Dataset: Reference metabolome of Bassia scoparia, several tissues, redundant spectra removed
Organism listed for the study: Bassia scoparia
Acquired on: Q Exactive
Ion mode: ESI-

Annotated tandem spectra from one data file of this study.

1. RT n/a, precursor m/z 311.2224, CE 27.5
125.0971 = 2 (C8H13O-) | 127.1129 = 5 (C8H15O-) | 139.1129 = 9 (C9H15O-) | 155.1075 = 2 (C9H15O2-) | 171.1026 = 51 (C9H15O3-) | 172.1063 = 4 | 183.1029 = 4 (C10H15O3-) | 185.1179 = 8 (C10H17O3-) | 197.1181 = 4 (C11H17O3-) | 201.1127 = 9 (C10H17O4-) | 211.1332 = 6 | 275.2012 = 3 | 293.2121 = 15 (C18H29O3- (loss of H2O)) | 311.2226 = 100 (precursor)
Assignment: The ion is C18H31O4-.

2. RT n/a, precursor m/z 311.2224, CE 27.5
57.0343 = 2 | 125.0972 = 3 (C8H13O-) | 127.1130 = 5 (C8H15O-) | 139.1128 = 15 (C9H15O-) | 155.1075 = 4 (C9H15O2-) | 165.0919 = 2 | 171.1025 = 73 (C9H15O3-) | 172.1053 = 4 | 183.1022 = 7 (C10H15O3-) | 185.1178 = 17 (C10H17O3-) | 201.1131 = 12 (C10H17O4-) | 275.2002 = 6 | 293.2117 = 24 | 311.2224 = 100 (precursor)
Assignment: The ion is C18H31O4-.

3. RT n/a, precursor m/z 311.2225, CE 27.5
58.0058 = 4 | 125.0968 = 4 (C8H13O-) | 127.1128 = 8 (C8H15O-) | 155.1073 = 5 (C9H15O2-) | 165.0915 = 2 | 171.1023 = 7 (C9H15O3-) | 181.1233 = 3 (C11H17O2-) | 183.1024 = 2 (C10H15O3-) | 183.1387 = 4 (C11H19O2-) | 201.1130 = 57 (C10H17O4-) | 202.1163 = 4 | 275.2012 = 5 | 293.2110 = 7 | 311.2225 = 100 (precursor)
Assignment: The ion is C18H31O4-.

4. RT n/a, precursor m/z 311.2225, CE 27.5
59.0137 = 3 (C2H3O2-) | 249.2221 = 50 (C17H29O- (loss of CH2O3)) | 250.2251 = 4 | 267.2323 = 1 | 293.2120 = 21 (C18H29O3- (loss of H2O)) | 294.2158 = 2 | 311.2225 = 100 (precursor)
Assignment: The ion is C18H31O4-. Likely class: Fatty Acyls.

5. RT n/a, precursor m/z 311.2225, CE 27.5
59.0136 = 4 (C2H3O2-) | 97.0658 = 10 (C6H9O-) | 127.1127 = 4 (C8H15O-) | 139.1130 = 8 (C9H15O-) | 143.0712 = 17 (C7H11O3-) | 167.1441 = 4 (C11H19O-) | 171.1025 = 42 (C9H15O3-) | 173.0816 = 14 (C8H13O4-) | 183.1025 = 4 (C10H15O3-) | 185.1185 = 9 (C10H17O3-) | 201.1129 = 8 (C10H17O4-) | 275.2014 = 9 (C18H27O2- (loss of 2 H2O)) | 293.2122 = 35 (C18H29O3- (loss of H2O)) | 311.2225 = 100 (precursor)
Assignment: The ion is C18H31O4-. Likely class: Fatty Acyls.

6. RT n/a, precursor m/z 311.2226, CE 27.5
59.0137 = 2 | 113.0975 = 4 | 125.0970 = 4 (C8H13O-) | 139.1128 = 9 (C9H15O-) | 171.1026 = 14 (C9H15O3-) | 185.1179 = 6 (C10H17O3-) | 197.1185 = 2 | 211.1337 = 36 (C12H19O3-) | 212.1375 = 3 | 293.2120 = 100 (C18H29O3- (loss of H2O)) | 294.2148 = 12 | 311.2223 = 11 (precursor)
Assignment: The ion is C18H31O4-. Likely class: Fatty Acyls.

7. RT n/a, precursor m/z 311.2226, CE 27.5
59.0137 = 2 (C2H3O2-) | 97.0658 = 1 (C6H9O-) | 125.0970 = 4 (C8H13O-) | 139.1127 = 2 (C9H15O-) | 141.0919 = 2 (C8H13O2-) | 153.0921 = 1 (C9H13O2-) | 155.1439 = 2 (C10H19O-) | 167.1077 = 1 (C10H15O2-) | 171.1025 = 3 (C9H15O3-) | 200.1053 = 2 | 249.2226 = 2 (C17H29O- (loss of CH2O3)) | 267.2327 = 1 (C17H31O2- (loss of CO2)) | 293.2120 = 8 (C18H29O3- (loss of H2O)) | 311.2226 = 100 (precursor)
Assignment: The ion is C18H31O4-. Likely class: Fatty Acyls.

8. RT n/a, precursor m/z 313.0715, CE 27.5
121.0295 = 100 (C7H5O2-) | 122.0328 = 3 | 181.0659 = 5 (C13H9O-) | 225.0554 = 7 (C14H9O3- (loss of C3H4O3)) | 313.0706 = 18 (precursor)
Assignment: Ion C17H13O6-, likely [M-H]- of C17H14O6; structure open.

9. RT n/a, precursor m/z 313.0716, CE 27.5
63.0240 = 4 | 65.0031 = 3 | 93.0343 = 3 | 119.0138 = 3 | 133.0295 = 4 | 135.0089 = 14 | 163.0037 = 60 | 209.0605 = 5 (C14H9O2-) | 225.0553 = 3 | 237.0553 = 3 | 253.0503 = 22 (C15H9O4- (loss of C2H4O2)) | 281.0452 = 100 (C16H9O5- (loss of CH4O)) | 282.0485 = 9 | 313.0712 = 28 (precursor)
Assignment: The ion is C17H13O6-.

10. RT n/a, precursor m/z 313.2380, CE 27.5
75.0087 = 100 (C2H3O3-) | 185.0068 = 3 | 255.2326 = 24 (C16H31O2- (loss of C2H2O2)) | 313.2386 = 7 (precursor)
Assignment: The ion is C18H33O4-.

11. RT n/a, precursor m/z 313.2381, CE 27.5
59.0137 = 100 (C2H3O2-) | 253.2168 = 5 | 271.2275 = 43 (C16H31O3- (loss of C2H2O)) | 272.2309 = 4 | 313.2381 = 19 (precursor)
Assignment: The ion is C18H33O4-. Likely class: Fatty Acyls.

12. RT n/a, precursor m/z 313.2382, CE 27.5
59.0137 = 10 (C2H3O2-) | 97.0659 = 7 (C6H9O-) | 99.0815 = 3 (C6H11O-) | 115.0763 = 4 (C6H11O2-) | 125.0606 = 4 (C7H9O2-) | 143.0713 = 29 (C7H11O3-) | 169.1593 = 4 (C11H21O-) | 173.0819 = 3 (C8H13O4-) | 213.1495 = 4 (C12H21O3-) | 215.1285 = 3 (C11H19O4- (loss of C7H14)) | 271.2280 = 4 (C16H31O3- (loss of C2H2O)) | 277.2169 = 7 | 295.2271 = 11 | 313.2380 = 100 (precursor)
Assignment: The ion is C18H33O4-. Likely class: Fatty Acyls.

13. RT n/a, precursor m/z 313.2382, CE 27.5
185.0066 = 3 | 251.2377 = 61 (C17H31O- (loss of CH2O3)) | 252.2404 = 6 | 269.2491 = 2 | 295.2276 = 23 (C18H31O3- (loss of H2O)) | 296.2312 = 2 | 313.2383 = 100 (precursor)
Assignment: The ion is C18H33O4-. Likely class: Fatty Acyls.

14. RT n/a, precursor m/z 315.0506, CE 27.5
68.9982 = 8 (C3HO2-) | 75.0087 = 14 (C2H3O3-) | 83.0138 = 6 (C4H3O2-) | 85.0295 = 11 (C4H5O2-) | 95.0138 = 14 (C5H3O2-) | 123.0089 = 15 | 124.0167 = 5 | 125.0244 = 12 (C6H5O3-) | 133.0295 = 37 (C8H5O2-) | 153.0193 = 100 (C7H5O4-) | 180.0063 = 11 | 287.0560 = 51 (C15H11O6- (loss of CO)) | 297.0400 = 21 | 315.0513 = 20 (precursor)
Assignment: The ion is C16H11O7-.

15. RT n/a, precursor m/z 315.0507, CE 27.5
110.0009 = 4 | 111.0088 = 2 | 133.0293 = 3 | 139.0035 = 4 | 140.0114 = 100 (C6H4O4-•) | 141.0151 = 4 | 155.0348 = 7 | 165.9906 = 11 | 166.9985 = 2 | 181.0144 = 3 | 256.0371 = 2 | 300.0273 = 41 (C15H8O7-•) | 301.0303 = 4 | 315.0507 = 49 (precursor)
Assignment: The ion is C16H11O7-. Likely class: Flavonoids.

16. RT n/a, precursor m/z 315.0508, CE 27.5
59.0137 = 3 | 65.0033 = 7 (C4HO-) | 115.0552 = 2 | 119.0503 = 7 (C8H7O-) | 125.0244 = 17 (C6H5O3-) | 141.0194 = 2 | 143.0502 = 100 (C10H7O-) | 144.0535 = 5 | 169.0142 = 37 (C7H5O5-) | 187.0396 = 7 (C11H7O3-) | 300.0275 = 2 | 315.0505 = 14 (precursor)
Assignment: Best ion formula, uncertain: C16H11O7-.

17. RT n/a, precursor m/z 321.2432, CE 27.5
58.0059 = 8 | 59.0138 = 21 (C2H3O2-) | 71.0137 = 4 (C3H3O2-) | 73.0294 = 25 (C3H5O2-) | 78.9589 = 6 | 125.0605 = 5 (C7H9O2-) | 155.1440 = 3 (C10H19O-) | 263.2378 = 9 (C18H31O- (loss of C2H2O2)) | 265.2538 = 4 (C18H33O- (loss of C2O2)) | 275.2380 = 12 (C19H31O- (loss of CH2O2)) | 291.2329 = 3 (C19H31O2- (loss of CH2O)) | 293.2483 = 39 (C19H33O2- (loss of CO)) | 294.2514 = 5 | 321.2433 = 100 (precursor)
Assignment: Best ion formula, uncertain: C20H33O3-.

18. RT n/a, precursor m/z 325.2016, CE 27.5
59.0138 = 10 (C2H3O2-) | 83.0501 = 5 (C5H7O-) | 97.0657 = 5 (C6H9O-) | 125.0971 = 23 (C8H13O-) | 137.0972 = 12 (C9H13O-) | 153.0918 = 16 (C9H13O2-) | 155.1077 = 7 (C9H15O2-) | 163.1126 = 5 (C11H15O-) | 171.1022 = 9 (C9H15O3-) | 209.1182 = 53 (C12H17O3-) | 289.1801 = 5 | 307.1913 = 100 (C18H27O4- (loss of H2O)) | 308.1933 = 9 | 325.2004 = 12 (precursor)
Assignment: Ion C18H29O5-, likely [M-H]- of C18H30O5; structure open. Likely class: Fatty Acyls.

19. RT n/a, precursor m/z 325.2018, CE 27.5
59.0138 = 16 (C2H3O2-) | 122.0375 = 9 | 125.0969 = 11 (C8H13O-) | 167.1438 = 51 (C11H19O-) | 193.1596 = 28 (C13H21O-) | 207.1753 = 37 (C14H23O-) | 209.1183 = 24 (C12H17O3-) | 249.1856 = 86 (C16H25O2- (loss of C2H4O3)) | 275.1654 = 15 (C17H23O3- (loss of CH6O2)) | 281.2119 = 61 (C17H29O3- (loss of CO2)) | 293.1754 = 22 | 307.1914 = 100 (C18H27O4- (loss of H2O)) | 308.1964 = 14 | 325.2037 = 74 (precursor)
Assignment: Ion C18H29O5-, likely [M-H]- of C18H30O5; structure open.
Chance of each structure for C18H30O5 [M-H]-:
  COC(=O)CCCCCCCCCCC1(O)OC(=O)C(C)=C1C 0.26
  11-(2-methoxy-3,4-dimethyl-5-oxofuran-2-yl)undecanoic acid, COC1(CCCCCCCCCCC(=O)O)OC(=O)C(C)=C1C 0.08
  something else 0.66

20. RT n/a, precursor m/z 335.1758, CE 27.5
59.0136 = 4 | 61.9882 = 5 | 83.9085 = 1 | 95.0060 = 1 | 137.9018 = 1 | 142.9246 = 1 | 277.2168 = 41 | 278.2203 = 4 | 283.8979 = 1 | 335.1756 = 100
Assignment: Not annotated.

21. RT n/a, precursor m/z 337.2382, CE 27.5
59.0138 = 3 (C2H3O2-) | 78.9586 = 1 | 85.0659 = 2 (C5H9O-) | 127.1124 = 1 | 165.1280 = 1 (C11H17O-) | 171.1026 = 13 (C9H15O3-) | 251.1649 = 13 (C15H23O3- (loss of C5H10O)) | 252.1679 = 1 | 319.2274 = 5 | 335.2220 = 1 | 337.2379 = 100 (precursor)
Assignment: Ion C20H33O4-, likely [M-H]- of C20H34O4; structure open.
Chance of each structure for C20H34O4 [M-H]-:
  8-[2-(3-hydroxyhept-1-enyl)-5-oxocyclopentyl]octanoic acid, CCCCC(O)C=CC1CCC(=O)C1CCCCCCCC(=O)O 0.18
  CCCCC(O)CC=CC1CCC(=O)C1CCCCCCC(=O)O 0.15
  something else 0.67

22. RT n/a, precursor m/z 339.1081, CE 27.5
59.0137 = 30 (C2H3O2-) | 71.0138 = 4 (C3H3O2-) | 87.0087 = 6 (C3H3O3-) | 96.9600 = 6 | 121.0295 = 6 (C7H5O2-) | 134.0373 = 9 | 135.0452 = 100 (C8H7O2-) | 136.0486 = 6 | 160.0165 = 6 | 175.0403 = 6 (C10H7O3-) | 193.0502 = 11 (C10H9O4-) | 265.0716 = 7 (C13H13O6- (loss of C3H6O2)) | 297.0981 = 5 (C14H17O7- (loss of C2H2O)) | 339.1077 = 5 (precursor)
Assignment: Ion C16H19O8-, likely [M-H]- of C16H20O8; structure open.

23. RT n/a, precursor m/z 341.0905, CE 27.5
59.0138 = 3 | 71.0138 = 3 | 79.9573 = 16 | 80.9651 = 7 (HO3S-) | 96.9600 = 89 (HO4S-) | 102.9859 = 4 (C3H3O2S-) | 135.0450 = 3 | 138.9707 = 4 (C2H3O5S-) | 148.0529 = 9 | 178.0507 = 5 | 238.9863 = 3 | 241.0020 = 8 (C6H9O8S-) | 256.9975 = 7 (C6H9O9S- (loss of C6H12)) | 341.0907 = 100 (precursor)
Assignment: Ion C12H21O9S-, likely [M-H]- of C12H22O9S; structure open.

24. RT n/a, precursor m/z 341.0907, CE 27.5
59.0138 = 4 (C2H3O2-) | 71.0138 = 3 | 79.9573 = 3 | 80.9651 = 2 | 96.9600 = 80 (HO4S-) | 101.0244 = 2 | 241.0023 = 4 (C6H9O8S-) | 341.0905 = 100 (precursor)
Assignment: Ion C12H21O9S-, likely [M-H]- of C12H22O9S; structure open.

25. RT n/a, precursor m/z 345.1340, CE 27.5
59.0137 = 9 (C2H3O2-) | 109.0295 = 6 (C6H5O2-) | 123.0087 = 14 | 124.0166 = 12 (C6H4O3-•) | 150.0322 = 7 (C8H6O3-•) | 151.0400 = 35 (C8H7O3-) | 161.0605 = 5 (C10H9O2-) | 165.0555 = 8 (C9H9O3-) | 165.0922 = 4 (C10H13O2-) | 175.0398 = 6 (C10H7O3-) | 179.0709 = 5 (C10H11O3-) | 193.0505 = 12 (C10H9O4-) | 330.1102 = 22 | 345.1331 = 100 (precursor)
Assignment: Ion C19H21O6-, likely [M-H]- of C19H22O6; structure open.

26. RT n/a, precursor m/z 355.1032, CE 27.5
57.0345 = 9 (C3H5O-) | 59.0137 = 6 (C2H3O2-) | 71.0138 = 8 (C3H3O2-) | 85.0294 = 29 (C4H5O2-) | 87.0088 = 11 (C3H3O3-) | 99.0086 = 6 (C4H3O3-) | 119.0503 = 43 (C8H7O-) | 129.0193 = 28 (C5H5O4-) | 145.0289 = 6 (C9H5O2-) | 159.0297 = 6 (C6H7O5-) | 163.0400 = 63 (C9H7O3-) | 191.0559 = 11 (C7H11O6-) | 209.0665 = 100 (C7H13O7-) | 355.1032 = 36 (precursor)
Assignment: Ion C16H19O9-, likely [M-H]- of C16H20O9; structure open.

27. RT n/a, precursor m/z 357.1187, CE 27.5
123.0451 = 61 (C7H7O2-) | 124.0482 = 3 | 153.0556 = 100 (C8H9O3-) | 154.0591 = 5 | 357.1187 = 3 (precursor)
Assignment: Ion C16H21O9-, likely [M-H]- of C16H22O9; structure open. Likely class: Organooxygen compounds.

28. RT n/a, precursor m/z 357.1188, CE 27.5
123.0452 = 75 (C7H7O2-) | 124.0486 = 3 | 153.0556 = 100 (C8H9O3-) | 154.0592 = 5
Assignment: Ion C16H21O9-, likely [M-H]- of C16H22O9; structure open. Likely class: Organooxygen compounds.

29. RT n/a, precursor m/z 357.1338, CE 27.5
108.0216 = 27 (C6H4O2-•) | 123.0451 = 35 (C7H7O2-) | 159.0451 = 20 (C10H7O2-) | 160.0528 = 27 (C10H8O2-•) | 177.0555 = 94 (C10H9O3-) | 178.0631 = 32 (C10H10O3-•) | 188.0477 = 23 (C11H8O3-•) | 191.0711 = 32 (C11H11O3-) | 203.0712 = 100 (C12H11O3-) | 206.0581 = 21 (C11H10O4-•) | 221.0816 = 70 (C12H13O4-) | 224.0683 = 19 | 339.1233 = 53 | 357.1339 = 52 (precursor)
Assignment: The ion is C20H21O6-.

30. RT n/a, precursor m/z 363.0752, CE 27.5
59.0138 = 9 (C2H3O2-) | 71.0137 = 4 (C3H3O2-) | 79.9574 = 3 | 80.9650 = 2 | 85.0293 = 2 | 96.9600 = 91 (HO4S-) | 101.0244 = 3 | 150.9700 = 2 | 241.0021 = 5 (C6H9O8S-) | 287.1034 = 2 | 363.0751 = 100 (precursor)
Assignment: Ion C14H19O9S-, likely [M-H]- of C14H20O9S; structure open.
Chance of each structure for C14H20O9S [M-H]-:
  O=S(=O)(O)OC1C(OCCc2ccccc2)OC(CO)C(O)C1O (in silico) 0.09
  O=S(=O)(O)OC1C(O)C(CO)OC(OCCc2ccccc2)C1O (in silico) 0.04
  something else 0.87

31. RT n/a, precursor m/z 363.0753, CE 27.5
59.0138 = 5 (C2H3O2-) | 71.0137 = 2 | 79.9572 = 2 | 96.9600 = 87 (HO4S-) | 363.0750 = 100 (precursor)
Assignment: Ion C14H19O9S-, likely [M-H]- of C14H20O9S; structure open. Likely class: Organooxygen compounds.
Chance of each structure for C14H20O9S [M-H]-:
  O=S(=O)(O)OC1C(OCCc2ccccc2)OC(CO)C(O)C1O (in silico) 0.09
  O=S(=O)(O)OC1C(O)C(CO)OC(OCCc2ccccc2)C1O (in silico) 0.04
  something else 0.87

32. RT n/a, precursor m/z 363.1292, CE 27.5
57.0344 = 7 (C3H5O-) | 59.0137 = 14 (C2H3O2-) | 71.0137 = 12 (C3H3O2-) | 85.0295 = 23 (C4H5O2-) | 96.9601 = 5 | 97.0295 = 9 (C5H5O2-) | 99.0088 = 7 (C4H3O3-) | 127.0763 = 27 (C7H11O2-) | 129.0193 = 24 (C5H5O4-) | 171.0661 = 100 (C8H11O4-) | 172.0689 = 5 | 191.0559 = 28 (C7H11O6-) | 209.0667 = 14 (C7H13O7-) | 363.1293 = 46 (precursor)
Assignment: The ion is C15H23O10-.

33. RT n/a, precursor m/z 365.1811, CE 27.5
59.0137 = 40 (C2H3O2-) | 61.9883 = 5 | 71.0138 = 21 (C3H3O2-) | 72.9930 = 5 (C2HO3-) | 85.0296 = 6 (C4H5O2-) | 89.0244 = 20 (C3H5O3-) | 96.9600 = 9 | 98.9559 = 5 | 101.0243 = 14 (C4H5O3-) | 113.0245 = 7 (C5H5O3-) | 119.0348 = 6 (C4H7O4-) | 167.1076 = 7 (C10H15O2-) | 185.1181 = 23 (C10H17O3-) | 365.1813 = 100 (precursor)
Assignment: Formula only (level 4): ion C16H29O9-; adduct uncertain.
